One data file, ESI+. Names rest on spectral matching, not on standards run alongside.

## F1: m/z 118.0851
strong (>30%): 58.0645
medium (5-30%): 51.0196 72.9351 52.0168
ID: Ion formula C5H12NO2+; adduct and structure open. Retention time: 0.8 min.
Fragment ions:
  58.0645 = C3H8N+ (loss of C2H4O2)
  52.0168 = C3H2N+ (loss of C2H10O2)

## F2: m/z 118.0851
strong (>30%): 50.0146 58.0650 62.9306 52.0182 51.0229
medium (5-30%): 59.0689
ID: Ion formula C5H12NO2+; adduct and structure open. Retention time: 1.3 min.
Fragment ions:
  58.0650 = C3H8N+ (loss of C2H4O2)
  52.0182 = C3H2N+ (loss of C2H10O2)
  51.0229 = C4H3+ (loss of CH9NO2)

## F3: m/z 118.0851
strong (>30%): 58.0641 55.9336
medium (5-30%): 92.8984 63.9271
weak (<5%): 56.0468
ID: Ion formula C5H12NO2+; adduct and structure open. Retention time: 0.4 min.
Fragment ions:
  58.0641 = C3H8N+ (loss of C2H4O2)

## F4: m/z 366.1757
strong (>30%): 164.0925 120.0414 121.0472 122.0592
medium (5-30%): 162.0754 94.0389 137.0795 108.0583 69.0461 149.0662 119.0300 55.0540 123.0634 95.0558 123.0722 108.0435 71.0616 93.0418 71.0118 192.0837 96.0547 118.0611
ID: Ion formula C16H24N5O5+; adduct and structure open. Class: Purine nucleosides. Retention time: 1.3 min.
Possible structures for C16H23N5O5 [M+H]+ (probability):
  CN(C)c1ncnc2c1ncn2C1OC(CO)C(O)C1OC1CCCO1: 0.10
  CCCC(=O)OCC1OC(n2cnc3c(N(C)C)ncnc32)C(O)C1O (in silico): 0.04
  other: 0.86
Fragment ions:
  137.0795 = C5H13O4+
  122.0592 = C7H8NO+
  118.0611 = C3H8N3O2+
  108.0435 = C6H6NO+
  96.0547 = C4H6N3+
  94.0389 = C4H4N3+
  71.0616 = C3H7N2+
  71.0118 = C3H3O2+
  69.0461 = C3H5N2+
  55.0540 = C4H7+

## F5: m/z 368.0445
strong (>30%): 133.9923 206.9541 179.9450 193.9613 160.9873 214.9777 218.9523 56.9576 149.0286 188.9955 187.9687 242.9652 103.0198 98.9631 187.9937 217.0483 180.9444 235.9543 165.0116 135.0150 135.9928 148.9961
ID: Unknown. Retention time: 1.2 min.

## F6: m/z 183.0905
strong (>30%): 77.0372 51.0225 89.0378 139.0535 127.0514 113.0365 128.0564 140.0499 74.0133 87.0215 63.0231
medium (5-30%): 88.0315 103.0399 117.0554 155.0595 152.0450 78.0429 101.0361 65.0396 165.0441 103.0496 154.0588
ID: Likely formula C12H10N2 ([M+H]+, ion C12H11N2+). Retention time: 1.8 min.
Possible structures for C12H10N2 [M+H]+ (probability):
  5,10-dihydrophenazine, c1ccc2c(c1)Nc1ccccc1N2: 0.07
  9H-carbazol-3-amine, Nc1ccc2[nH]c3ccccc3c2c1: 0.05
  other: 0.88
Fragment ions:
  155.0595 = C10H7N2+ (loss of C2H4)
  140.0499 = C10H6N+ (loss of C2H5N)
  139.0535 = C11H7+ (loss of CH4N2)
  89.0378 = C7H5+ (loss of C5H6N2)
  77.0372 = C6H5+
  65.0396 = C5H5+
  63.0231 = C5H3+
  51.0225 = C4H3+

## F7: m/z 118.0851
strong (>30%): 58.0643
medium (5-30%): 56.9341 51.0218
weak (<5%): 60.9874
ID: Ion formula C5H12NO2+; adduct and structure open. Retention time: 0.2 min.
Fragment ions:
  58.0643 = C3H8N+ (loss of C2H4O2)
  51.0218 = C4H3+ (loss of CH9NO2)

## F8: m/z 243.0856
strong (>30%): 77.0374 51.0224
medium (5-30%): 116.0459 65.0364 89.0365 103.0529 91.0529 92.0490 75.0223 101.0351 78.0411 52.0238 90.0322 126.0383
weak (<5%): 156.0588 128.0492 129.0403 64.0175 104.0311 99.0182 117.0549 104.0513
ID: Level 3: C12H10N4O2 | [M+H]+ | lumichrome or isomer | c12cc(C)c(C)cc1nc1c(O)nc(O)nc1n2. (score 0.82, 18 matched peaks). Retention time: 1.4 min.
Fragment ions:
  128.0492 = C9H6N+
  116.0459 = C3H6N3O2+
  103.0529 = C8H7+
  101.0351 = C3H5N2O2+
  92.0490 = C6H6N+
  91.0529 = C7H7+
  90.0322 = C6H4N+
  77.0374 = C6H5+
  51.0224 = C4H3+

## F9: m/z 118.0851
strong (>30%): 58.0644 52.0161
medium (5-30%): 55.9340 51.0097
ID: Ion formula C5H12NO2+; adduct and structure open. Retention time: 0.1 min.
Fragment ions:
  58.0644 = C3H8N+ (loss of C2H4O2)

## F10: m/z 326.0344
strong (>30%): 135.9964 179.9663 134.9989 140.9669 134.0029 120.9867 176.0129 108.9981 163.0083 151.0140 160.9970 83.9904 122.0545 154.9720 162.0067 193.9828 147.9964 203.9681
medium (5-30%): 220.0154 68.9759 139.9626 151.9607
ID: No annotation. Retention time: 0.8 min.

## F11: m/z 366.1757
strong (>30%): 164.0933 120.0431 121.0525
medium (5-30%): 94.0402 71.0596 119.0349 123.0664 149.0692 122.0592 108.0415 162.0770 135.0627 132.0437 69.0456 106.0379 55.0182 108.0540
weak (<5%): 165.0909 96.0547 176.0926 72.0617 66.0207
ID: Likely formula C16H23N5O5 ([M+H]+, ion C16H24N5O5+). Retention time: 1.3 min.
Possible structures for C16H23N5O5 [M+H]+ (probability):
  CN(C)c1ncnc2c1ncn2C1OC(CO)C(O)C1OC1CCCO1: 0.09
  CCCC(=O)OCC1OC(n2cnc3c(N(C)C)ncnc32)C(O)C1O (in silico): 0.08
  CC(C)C(=O)OCC1OC(n2cnc3c(N(C)C)ncnc32)C(O)C1O (in silico): 0.05
  other: 0.78
Fragment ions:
  165.0909 = C10H13O2+
  164.0933 = C7H10N5+
  132.0437 = C8H6NO+
  122.0592 = C7H8NO+
  120.0431 = C7H6NO+
  108.0540 = C5H6N3+
  96.0547 = C4H6N3+
  94.0402 = C4H4N3+
  71.0596 = C3H7N2+
  69.0456 = C3H5N2+
  55.0182 = C3H3O+

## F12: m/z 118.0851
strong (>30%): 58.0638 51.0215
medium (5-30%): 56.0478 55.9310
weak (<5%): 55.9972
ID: Ion formula C5H12NO2+; adduct and structure open. Retention time: 0.6 min.
Fragment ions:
  58.0638 = C3H8N+ (loss of C2H4O2)
  56.0478 = C3H6N+ (loss of C2H6O2)
  51.0215 = C4H3+ (loss of CH9NO2)

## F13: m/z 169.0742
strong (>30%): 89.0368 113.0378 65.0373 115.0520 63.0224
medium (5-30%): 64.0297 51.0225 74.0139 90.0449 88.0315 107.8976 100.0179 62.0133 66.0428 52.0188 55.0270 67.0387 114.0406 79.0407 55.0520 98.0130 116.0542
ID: Likely formula C11H8N2 ([M+H]+, ion C11H9N2+). Retention time: 1.1 min.
Possible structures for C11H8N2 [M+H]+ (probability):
  Norharman, c1ccc2c(c1)[nH]c1cnccc12: 0.09
  C1=Cc2c[nH]c3cccc(c23)C=N1: 0.08
  other: 0.83
Fragment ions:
  113.0378 = C9H5+ (loss of C2H4N2)
  89.0368 = C7H5+ (loss of C4H4N2)
  65.0373 = C5H5+
  63.0224 = C5H3+
  52.0188 = C3H2N+
  51.0225 = C4H3+

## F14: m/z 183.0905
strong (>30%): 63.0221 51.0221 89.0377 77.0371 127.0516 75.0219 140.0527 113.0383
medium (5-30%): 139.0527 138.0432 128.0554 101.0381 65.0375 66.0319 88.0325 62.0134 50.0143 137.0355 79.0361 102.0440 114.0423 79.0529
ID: Likely formula C12H10N2 ([M+H]+, ion C12H11N2+). Retention time: 1.7 min.
Possible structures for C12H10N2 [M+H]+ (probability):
  5,10-dihydrophenazine, c1ccc2c(c1)Nc1ccccc1N2: 0.07
  9H-carbazol-3-amine, Nc1ccc2[nH]c3ccccc3c2c1: 0.05
  other: 0.88
Fragment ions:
  139.0527 = C11H7+ (loss of CH4N2)
  113.0383 = C9H5+ (loss of C3H6N2)
  101.0381 = C8H5+ (loss of C4H6N2)
  89.0377 = C7H5+ (loss of C5H6N2)
  79.0529 = C6H7+
  77.0371 = C6H5+
  65.0375 = C5H5+
  63.0221 = C5H3+
  51.0221 = C4H3+

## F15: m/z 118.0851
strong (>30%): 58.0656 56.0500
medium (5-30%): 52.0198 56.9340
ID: Ion formula C5H12NO2+; adduct and structure open. Retention time: 0.1 min.
Fragment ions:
  58.0656 = C3H8N+ (loss of C2H4O2)
  56.0500 = C3H6N+ (loss of C2H6O2)

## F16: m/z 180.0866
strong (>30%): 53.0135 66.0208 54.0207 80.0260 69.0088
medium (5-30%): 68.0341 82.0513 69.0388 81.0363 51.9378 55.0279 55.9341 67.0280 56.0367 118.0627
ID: Likely formula C7H9N5O ([M+H]+, ion C7H10N5O+). Retention time: 0.8 min.
Possible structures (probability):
  7-Ethyl-guanine, CC[n+]1c[nH]c2nc(N)[nH]c(=O)c21 as [M+H]+: 0.12
  CN(C)c1nc2nc[nH]c2c(=O)[nH]1 as [M+H]+: 0.10
  N2-Ethyl-guanine, CCNc1nc2nc[nH]c2c(=O)[nH]1 as [M+H]+: 0.03
  2-amino-9-ethyl-1,7-dihydropurin-9-ium-6-one, CC[n+]1c[nH]c2c(=O)[nH]c(N)nc21 as [M+H]+: 0.03
  other: 0.72
Fragment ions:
  69.0088 = C2HN2O+
  67.0280 = C3H3N2+
  55.0279 = C2H3N2+
  53.0135 = C2HN2+

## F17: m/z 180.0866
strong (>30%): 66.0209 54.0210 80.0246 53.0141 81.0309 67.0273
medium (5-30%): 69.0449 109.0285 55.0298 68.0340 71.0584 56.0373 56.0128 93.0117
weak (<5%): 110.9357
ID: Likely formula C7H9N5O ([M+H]+, ion C7H10N5O+). Retention time: 0.8 min.
Possible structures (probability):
  7-Ethyl-guanine, CC[n+]1c[nH]c2nc(N)[nH]c(=O)c21 as [M+H]+: 0.12
  CN(C)c1nc2nc[nH]c2c(=O)[nH]1 as [M+H]+: 0.10
  N2-Ethyl-guanine, CCNc1nc2nc[nH]c2c(=O)[nH]1 as [M+H]+: 0.03
  2-amino-9-ethyl-1,7-dihydropurin-9-ium-6-one, CC[n+]1c[nH]c2c(=O)[nH]c(N)nc21 as [M+H]+: 0.03
  other: 0.72
Fragment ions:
  80.0246 = C3H2N3+
  69.0449 = C3H5N2+
  67.0273 = C3H3N2+
  56.0128 = C2H2NO+
  55.0298 = C2H3N2+
  53.0141 = C2HN2+

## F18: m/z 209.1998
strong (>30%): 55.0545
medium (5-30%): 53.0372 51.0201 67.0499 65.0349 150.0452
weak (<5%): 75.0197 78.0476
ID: Ion formula C13H25N2+; adduct and structure open. Retention time: 1.6 min.
Possible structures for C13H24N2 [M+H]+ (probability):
  N,N'-dicyclohexylmethanimidamide, C(=NC1CCCCC1)NC1CCCCC1: 0.14
  other: 0.86
Fragment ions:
  55.0545 = C4H7+
  53.0372 = C4H5+

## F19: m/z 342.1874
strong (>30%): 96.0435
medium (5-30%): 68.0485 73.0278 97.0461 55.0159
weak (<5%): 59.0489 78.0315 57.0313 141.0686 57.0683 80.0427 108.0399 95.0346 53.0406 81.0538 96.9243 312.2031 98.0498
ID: Unknown. Retention time: 1.1 min.

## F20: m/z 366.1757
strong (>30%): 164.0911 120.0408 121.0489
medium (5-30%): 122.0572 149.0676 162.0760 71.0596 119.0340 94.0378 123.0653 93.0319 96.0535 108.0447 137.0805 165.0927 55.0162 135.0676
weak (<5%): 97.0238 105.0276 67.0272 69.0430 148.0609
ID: Likely formula C16H23N5O5 ([M+H]+, ion C16H24N5O5+). Retention time: 1.3 min.
Possible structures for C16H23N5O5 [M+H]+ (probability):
  CN(C)c1ncnc2c1ncn2C1OC(CO)C(O)C1OC1CCCO1: 0.09
  CCCC(=O)OCC1OC(n2cnc3c(N(C)C)ncnc32)C(O)C1O (in silico): 0.08
  CC(C)C(=O)OCC1OC(n2cnc3c(N(C)C)ncnc32)C(O)C1O (in silico): 0.05
  other: 0.78
Fragment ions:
  108.0447 = C6H6NO+
  105.0276 = C2H5N2O3+
  71.0596 = C3H7N2+
  67.0272 = C3H3N2+

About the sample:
Sample origin: Antarctic bacteria
Acquired on: Agilent QTOF
Medium: ISP4
Treatment: lipopolysaccharide (LPS)
Title: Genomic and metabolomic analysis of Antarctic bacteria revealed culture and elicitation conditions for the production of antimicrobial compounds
